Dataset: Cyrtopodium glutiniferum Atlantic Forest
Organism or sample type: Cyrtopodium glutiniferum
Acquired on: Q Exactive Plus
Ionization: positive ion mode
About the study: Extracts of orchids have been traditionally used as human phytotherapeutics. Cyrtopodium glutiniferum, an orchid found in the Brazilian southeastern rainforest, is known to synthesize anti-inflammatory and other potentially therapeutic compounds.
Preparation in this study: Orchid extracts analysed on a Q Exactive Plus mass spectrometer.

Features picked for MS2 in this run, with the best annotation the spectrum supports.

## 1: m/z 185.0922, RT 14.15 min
- vs, 50-100%: 122.0605 [C7H8NO+ (loss of CH5NO2)], 126.0553 [C6H8NO2+ (loss of C2H5NO)], 138.0552 [C7H8NO2+ (loss of CH5NO)], 144.0658 [C6H10NO3+ (loss of C2H3N)], 149.0713 [C8H9N2O+ (loss of 2 H2O)], 167.0818 [C8H11N2O2+ (loss of H2O)]
- s, 20-50%: 107.0609 [C6H7N2+ (loss of C2H6O3)], 121.0764 [C7H9N2+ (loss of CH2O2 + H2O)], 168.0657 [C8H10NO3+ (loss of NH3)], 185.0931 [precursor]
Interpretation: Ion formula C8H13N2O3+; adduct and structure open. (p = 0.99)

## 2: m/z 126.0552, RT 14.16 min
- vs, 50-100%: 126.0554 [precursor]
- s, 20-50%: 108.0449 [C6H6NO+ (loss of H2O)]
- w, 0-5%: 67.0550, 69.0707, 80.0502 [C5H6N+ (loss of CH2O2)], 81.0342 [C5H5O+ (loss of CH3NO)], 98.0605, 109.0286 [C6H5O2+ (loss of NH3)], 109.0483, 109.1016
Interpretation: Ion formula C6H8NO2+; adduct and structure open. (p = 1.00) Possibly an in-source product of 1.

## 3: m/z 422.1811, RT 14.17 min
- vs, 50-100%: 243.1019 [C15H15O3+]
- m, 5-20%: 162.1028, 197.0963 [C14H13O+], 211.0754 [C14H11O2+], 225.0912 [C15H13O2+], 244.1054, 404.1975
- w, 0-5%: 85.0291, 183.0809, 255.1017
Interpretation: C21H28NO8+; most likely C21H24O8 as [M+NH4]+. No structure assigned. (p = 0.99)

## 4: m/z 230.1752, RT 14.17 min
- vs, 50-100%: 93.0704 [C7H9+], 95.0860 [C7H11+], 135.1171 [C10H15+ (loss of C2H9NO3)], 177.1275 [C12H17O+ (loss of 2 H2O + NH3)], 195.1380 [C12H19O2+ (loss of H2O + NH3)]
- s, 20-50%: 67.0550 [C5H7+], 69.0342 [C4H5O+], 81.0705 [C6H9+], 98.0605, 107.0860 [C8H11+]
Interpretation: Ion formula C12H24NO3+; adduct and structure open. (p = 1.00)

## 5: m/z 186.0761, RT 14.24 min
- vs, 50-100%: 81.0342 [C5H5O+], 88.0222, 122.0604 [C7H8NO+ (loss of CH2O2 + H2O)], 126.0554 [C6H8NO2+ (loss of C2H4O2)], 131.0860, 144.0660 [C6H10NO3+ (loss of C2H2O)], 145.1014, 186.0768 [precursor]
- s, 20-50%: 138.0549 [C7H8NO2+ (loss of CH4O2)], 168.0657 [C8H10NO3+ (loss of H2O)]
Interpretation: Ion formula C8H12NO4+; adduct and structure open. (p = 1.00)

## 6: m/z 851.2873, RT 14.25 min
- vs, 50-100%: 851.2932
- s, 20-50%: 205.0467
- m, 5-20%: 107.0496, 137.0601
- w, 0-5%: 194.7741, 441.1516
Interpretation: Not annotated.

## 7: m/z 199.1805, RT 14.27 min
- vs, 50-100%: 74.0972 [C4H12N+]
- s, 20-50%: 100.0763 [C5H10NO+ (loss of C6H13N)], 199.1808 [precursor]
- m, 5-20%: 72.0451 [C3H6NO+], 75.1006, 83.0863 [C6H11+], 121.0767, 146.9618, 163.0871, 181.0976
Interpretation: C11H23N2O+; most likely C11H22N2O as [M+H]+. No structure assigned. Likely class: Organic carbonic acids and derivatives. (p = 0.97).
Candidates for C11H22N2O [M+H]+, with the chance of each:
3-cyclohexyl-1,1-diethylurea, CCN(CC)C(=O)NC1CCCCC1 17%
3-(cyclopentylmethyl)-1,1-diethylurea, CCN(CC)C(=O)NCC1CCCC1 5%
other 78%

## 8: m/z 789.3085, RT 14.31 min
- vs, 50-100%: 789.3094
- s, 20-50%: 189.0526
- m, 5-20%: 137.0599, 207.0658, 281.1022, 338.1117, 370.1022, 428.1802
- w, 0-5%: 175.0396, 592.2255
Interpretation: Not annotated.

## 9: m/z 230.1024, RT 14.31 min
- vs, 50-100%: 69.0343 [C4H5O+], 97.0290 [C5H5O2+]
- s, 20-50%: 81.0341 [C5H5O+], 85.0291 [C4H5O2+], 87.0082 [C3H3O3+], 98.0605 [C5H8NO+], 105.0188 [C3H5O4+], 109.0289 [C6H5O2+], 127.0392 [C6H7O3+], 213.0659
Interpretation: Ion formula C10H16NO5+; adduct and structure open. (p = 1.00)

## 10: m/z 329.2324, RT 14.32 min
- vs, 50-100%: 125.0965 [C8H13O+], 293.2118 [C18H29O3+ (loss of 2 H2O)], 311.2218
- s, 20-50%: 69.0708 [C5H9+], 81.0706 [C6H9+], 93.0706 [C7H9+], 95.0498 [C6H7O+], 95.0861 [C7H11+], 275.2011 [C18H27O2+ (loss of 3 H2O)], 294.2144
Interpretation: Ion formula C18H33O5+; adduct and structure open. (p = 1.00)

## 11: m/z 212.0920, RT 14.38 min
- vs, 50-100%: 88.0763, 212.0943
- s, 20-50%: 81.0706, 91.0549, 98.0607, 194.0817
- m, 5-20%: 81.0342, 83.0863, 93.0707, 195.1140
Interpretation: Unassigned.

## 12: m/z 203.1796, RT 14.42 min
- vs, 50-100%: 147.1171 [C11H15+ (loss of C4H8)], 203.1798 [precursor]
- s, 20-50%: 81.0706 [C6H9+], 95.0862 [C7H11+], 105.0704 [C8H9+ (loss of C7H14)], 109.1017 [C8H13+ (loss of C7H10)], 119.0860 [C9H11+ (loss of C6H12)], 133.0499, 133.1017 [C10H13+ (loss of C5H10)], 157.0499
Interpretation: Ion formula C15H23+; adduct and structure open. (p = 1.00)

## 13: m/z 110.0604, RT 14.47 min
- vs, 50-100%: 110.0605 [precursor]
- m, 5-20%: 82.0658 [C5H8N+ (loss of CO)], 83.0498 [C5H7O+ (loss of HCN)]
- w, 0-5%: 55.0551 [C4H7+ (loss of C2HNO)], 65.0394 [C5H5+ (loss of CH3NO)], 68.0502 [C4H6N+ (loss of C2H2O)], 69.0343 [C4H5O+ (loss of C2H3N)], 83.0609, 93.0454, 93.0704
Interpretation: Ion formula C6H8NO+; adduct and structure open. (p = 0.95)

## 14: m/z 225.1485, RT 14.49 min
- vs, 50-100%: 97.0654 [C6H9O+]
- s, 20-50%: 225.1489 [precursor]
- m, 5-20%: 55.0186 [C3H3O+], 71.0499 [C4H7O+], 81.0706 [C6H9+], 93.0705 [C7H9+], 95.0861 [C7H11+], 98.0686, 105.0703 [C8H9+], 207.1383 [C13H19O2+ (loss of H2O)]
Interpretation: Ion formula C13H21O3+; adduct and structure open. (p = 1.00)

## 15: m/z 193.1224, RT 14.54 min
- vs, 50-100%: 147.1171 [C11H15+ (loss of CH2O2)], 157.1014 [C12H13+ (loss of 2 H2O)], 175.1120 [C12H15O+ (loss of H2O)], 193.1227 [precursor]
- s, 20-50%: 81.0705 [C6H9+], 91.0548 [C7H7+], 105.0704 [C8H9+ (loss of C4H8O2)], 119.0859 [C9H11+ (loss of C3H6O2)], 133.1015 [C10H13+ (loss of C2H4O2)], 135.0443 [C8H7O2+ (loss of C4H10)]
Interpretation: Ion formula C12H17O2+; adduct and structure open. (p = 1.00)

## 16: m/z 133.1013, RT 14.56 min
- vs, 50-100%: 105.0704 [C8H9+ (loss of C2H4)], 133.1014 [precursor]
- s, 20-50%: 91.0549 [C7H7+ (loss of C3H6)]
- m, 5-20%: 70.0658, 79.0548 [C6H7+ (loss of C4H6)], 88.0765, 93.0704 [C7H9+ (loss of C3H4)], 106.0657, 106.0737, 116.0711
Interpretation: Ion formula C10H13+; adduct and structure open. Likely class: Benzene and substituted derivatives. (p = 1.00)

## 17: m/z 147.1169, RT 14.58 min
- vs, 50-100%: 91.0549 [C7H7+ (loss of C4H8)], 105.0704 [C8H9+ (loss of C3H6)], 119.0860 [C9H11+ (loss of C2H4)], 147.1171 [precursor]
- s, 20-50%: 119.0495
- m, 5-20%: 79.0549 [C6H7+ (loss of C5H8)], 81.0705 [C6H9+ (loss of C5H6)], 106.0735, 120.0893, 123.9648
Interpretation: Ion formula C11H15+; adduct and structure open. (p = 1.00)

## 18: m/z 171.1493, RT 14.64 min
- vs, 50-100%: 72.0452 [C3H6NO+ (loss of C6H13N)], 89.0716 [C3H9N2O+ (loss of C6H10)], 171.1494 [precursor]
- s, 20-50%: 83.0862 [C6H11+ (loss of C3H8N2O)], 126.0554
- m, 5-20%: 55.0551 [C4H7+], 98.0607 [C5H8NO+ (loss of C4H11N)], 153.0652
- w, 0-5%: 111.0558, 144.0659
Interpretation: C9H19N2O+; most likely C9H18N2O as [M+H]+. No structure assigned. (p = 0.95).
Candidates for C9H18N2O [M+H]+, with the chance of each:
3-Cyclohexyl-1,1-dimethylurea, CN(C)C(=O)NC1CCCCC1 20%
other 80%

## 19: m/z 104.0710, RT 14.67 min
- vs, 50-100%: 87.0447 [C4H7O2+ (loss of NH3)]
- s, 20-50%: 58.0660 [C3H8N+ (loss of CH2O2)], 60.0816 [C3H10N+ (loss of CO2)], 69.0342 [C4H5O+ (loss of H2O + NH3)], 79.0549, 86.0607 [C4H8NO+ (loss of H2O)]
- m, 5-20%: 53.0394, 68.0502 [C4H6N+ (loss of 2 H2O)], 95.0498, 104.0711 [precursor]
Interpretation: C4H10NO2+; most likely C4H9NO2 as [M+H]+. No structure assigned. (p = 0.99).
Candidates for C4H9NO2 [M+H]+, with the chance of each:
gamma-Aminobutyric acid, NCCCC(=O)O 16%
other 84%

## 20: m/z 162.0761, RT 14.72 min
- vs, 50-100%: 144.0658 [C6H10NO3+ (loss of H2O)]
- s, 20-50%: 60.0453 [C2H6NO+], 85.0291 [C4H5O2+ (loss of C2H7NO2)], 86.0243 [C3H4NO2+ (loss of C3H8O2)], 98.0606 [C5H8NO+ (loss of CH2O2 + H2O)], 116.0711 [C5H10NO2+ (loss of CH2O2)], 126.0554 [C6H8NO2+ (loss of 2 H2O)], 162.0765 [precursor]
- m, 5-20%: 58.0296 [C2H4NO+], 84.0451 [C4H6NO+ (loss of C2H6O3)]
Interpretation: Ion formula C6H12NO4+; adduct and structure open. (p = 1.00).
Candidates, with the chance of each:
2-amino-3,4,5,6-tetrahydroxyhexanal, NC(C=O)C(O)C(O)C(O)CO as [M+H-H2O]+ 11%
Glucosamine, NC1C(O)OC(CO)C(O)C1O as [M+H-H2O]+ 5%
3-amino-2,3-dideoxy-scyllo-inosose, NC1CC(=O)C(O)C(O)C1O as [M+H]+ 3%
other 81%

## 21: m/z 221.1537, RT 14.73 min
- vs, 50-100%: 69.0707 [C5H9+], 81.0706 [C6H9+], 93.0705 [C7H9+], 95.0862 [C7H11+], 105.0704 [C8H9+], 107.0861 [C8H11+], 119.0860 [C9H11+], 123.0809 [C8H11O+ (loss of C6H10O)], 161.1328 [C12H17+ (loss of C2H4O2)], 221.1541 [precursor]
Interpretation: Ion formula C14H21O2+; adduct and structure open. (p = 0.99)

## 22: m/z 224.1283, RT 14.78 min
- vs, 50-100%: 93.0705 [C7H9+], 224.1285 [precursor]
- s, 20-50%: 121.0653 [C8H9O+], 165.0550 [C9H9O3+ (loss of C3H9N)]
- m, 5-20%: 58.0659 [C3H8N+], 79.0550 [C6H7+], 81.0340 [C5H5O+], 91.0548 [C7H7+], 109.1017 [C8H13+], 207.1384
Interpretation: Ion formula C12H18NO3+; adduct and structure open. (p = 1.00).
Candidates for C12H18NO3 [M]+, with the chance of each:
tyrosine betaine, C[N+](C)(C)C(Cc1ccc(O)cc1)C(=O)O 10%
C[N+](C)(C)CC(OC(=O)O)c1ccccc1 (in silico) 5%
other 85%

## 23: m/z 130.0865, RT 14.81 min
- vs, 50-100%: 84.0814 [C5H10N+ (loss of CH2O2)]
- s, 20-50%: 130.0866 [precursor]
- m, 5-20%: 85.0847, 103.0548
- w, 0-5%: 67.0551, 70.0659, 74.0971 [C4H12N+ (loss of C2O2)], 83.0498, 91.0548, 95.0498
Interpretation: C6H12NO2+; most likely C6H11NO2 as [M+H]+. No structure assigned. (p = 0.91)

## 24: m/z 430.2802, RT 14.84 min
- vs, 50-100%: 74.0608 [C3H8NO+], 118.0866 [C5H12NO2+], 120.0659 [C4H10NO3+]
- s, 20-50%: 88.0765 [C4H10NO+], 102.0553 [C4H8NO2+], 133.1017 [C10H13+], 167.0704 [C9H11O3+], 181.0494 [C9H9O4+], 394.2582
- m, 5-20%: 412.2665
Interpretation: C22H40NO7+; most likely C22H39NO7 as [M+H]+. No structure assigned. (p = 0.92)

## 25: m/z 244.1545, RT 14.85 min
- vs, 50-100%: 90.0556 [C3H8NO2+]
- s, 20-50%: 67.0550 [C5H7+], 109.1017 [C8H13+]
- m, 5-20%: 81.0706 [C6H9+], 83.0863 [C6H11+], 119.0859 [C9H11+], 173.1176 [C9H17O3+ (loss of C3H5NO)], 198.1491 [C11H20NO2+ (loss of CH2O2)], 244.1555 [precursor]
- w, 0-5%: 95.0862 [C7H11+]
Interpretation: Ion formula C12H22NO4+; adduct and structure open. Likely class: Carboxylic acids and derivatives. (p = 1.00)

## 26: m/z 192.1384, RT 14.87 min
- vs, 50-100%: 105.0704 [C8H9+ (loss of C4H9NO)], 133.0652 [C9H9O+ (loss of C3H9N)], 135.1172 [C10H15+ (loss of C2H3NO)], 192.1385 [precursor]
- s, 20-50%: 107.0861 [C8H11+ (loss of C4H7NO)], 122.0968 [C8H12N+ (loss of C4H6O)], 133.1015 [C10H13+ (loss of C2H5NO)], 161.0600, 175.1483
- m, 5-20%: 119.0860 [C9H11+ (loss of C3H7NO)]
Interpretation: Ion formula C12H18NO+; adduct and structure open. (p = 0.99)

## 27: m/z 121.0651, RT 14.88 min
- vs, 50-100%: 93.0705 [C7H9+ (loss of CO)], 121.0655 [precursor]
- s, 20-50%: 79.0549 [C6H7+ (loss of C2H2O)], 91.0548 [C7H7+ (loss of CH2O)], 94.0658, 103.0547 [C8H7+ (loss of H2O)], 105.0704
- m, 5-20%: 53.0395 [C4H5+ (loss of C4H4O)], 93.0453, 94.0737
Interpretation: Ion formula C8H9O+; adduct and structure open. (p = 1.00)

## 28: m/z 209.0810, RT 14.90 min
- vs, 50-100%: 106.0419 [C7H6O+•], 121.0653 [C8H9O+ (loss of C3H4O3)], 149.0601 [C9H9O2+ (loss of C2H4O2)], 177.0550 [C10H9O3+ (loss of CH4O)]
- s, 20-50%: 91.0549 [C7H7+], 93.0343 [C6H5O+], 125.0601 [C7H9O2+ (loss of C4H4O2)], 153.0911 [C9H13O2+ (loss of C2O2)], 181.0862 [C10H13O3+ (loss of CO)], 209.0786
Interpretation: Ion formula C11H13O4+; adduct and structure open. (p = 1.00)

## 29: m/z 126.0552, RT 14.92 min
- vs, 50-100%: 126.0554 [precursor]
- s, 20-50%: 108.0449 [C6H6NO+ (loss of H2O)]
- w, 0-5%: 69.0342, 70.0658, 80.0502 [C5H6N+ (loss of CH2O2)], 81.0342 [C5H5O+ (loss of CH3NO)], 98.0607, 109.0288 [C6H5O2+ (loss of NH3)], 109.0483
Interpretation: Ion formula C6H8NO2+; adduct and structure open. (p = 1.00)

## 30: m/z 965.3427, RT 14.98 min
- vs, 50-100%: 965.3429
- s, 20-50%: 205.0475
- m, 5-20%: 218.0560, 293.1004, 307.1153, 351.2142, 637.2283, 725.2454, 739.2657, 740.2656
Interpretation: Unassigned.
